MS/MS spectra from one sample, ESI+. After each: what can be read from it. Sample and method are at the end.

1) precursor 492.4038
m/z 191.1779[1.000] [C14H23+] | 135.1162[0.890] [C10H15+] | 189.1608[0.736] | 207.1736[0.719] [C14H23O+] | 95.0855[0.491] [C7H11+] | 163.1492[0.463] | 492.4015[0.440] [C30H54NO4+ (precursor)] | 325.2853[0.429] | 149.1315[0.377] [C11H17+] | 109.0998[0.348] [C8H13+] | 217.1957[0.343] | 203.1764[0.330] | 133.1018[0.329] | 159.1159[0.329] [C12H15+]
Result: Ion C30H54NO4+, likely [M+NH4]+ of C30H50O4; structure open. Class: Prenol lipids. (p = 0.96). Elutes at 8.3 min.

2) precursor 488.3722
m/z 471.3434[1.000] [C30H47O4+ (NH3 lost)] | 453.3321[0.482] [C30H45O3+ (H2O + NH3 lost)] | 109.1002[0.263] [C8H13+] | 488.3720[0.234] [C30H50NO4+ (precursor)] | 313.2188[0.171] | 472.3479[0.171] | 435.3256[0.144] | 407.3315[0.130] | 331.2222[0.124] | 285.2182[0.100] [C20H29O+] | 177.1622[0.097] [C13H21+] | 454.3362[0.095] | 259.2041[0.088] [C18H27O+] | 147.1157[0.071] [C11H15+]
Result: Ion C30H50NO4+, likely [M+NH4]+ of C30H46O4; structure open. (p = 0.97). Elutes at 8.3 min.

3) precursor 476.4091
m/z 345.2779[1.000] [C23H37O2+] | 423.3596[0.884] [C30H47O+ (2 H2O + NH3 lost)] | 441.3701[0.869] [C30H49O2+ (H2O + NH3 lost)] | 191.1787[0.242] [C14H23+] | 424.3631[0.186] | 442.3701[0.178] | 476.4054[0.172] [C30H54NO3+ (precursor)] | 440.3590[0.133] | 346.2805[0.122] | 371.3306[0.122] | 353.3207[0.110] | 299.2690[0.081] | 405.3502[0.080] [C30H45+ (H9NO3 lost)] | 161.1305[0.069]
Result: Ion C30H54NO3+, likely [M+NH4]+ of C30H50O3; structure open. (p = 0.97). Elutes at 8.3 min.

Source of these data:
Organism or sample type: Euphorbia acanthothamnos
MS platform: maXis
Study design: Pooled ethyl acetate extracts of 43 Euphorbia species from a botanical garden greenhouse were profiled by LC-MS/MS to compare specialized metabolite diversity across species and subgeneric clades. The design is a species survey with one pooled extract per species.
Extract: ethyl acetate then acetonitrile
Setting: botanical garden greenhouse
Material: whole plant, pooled specimens
Method: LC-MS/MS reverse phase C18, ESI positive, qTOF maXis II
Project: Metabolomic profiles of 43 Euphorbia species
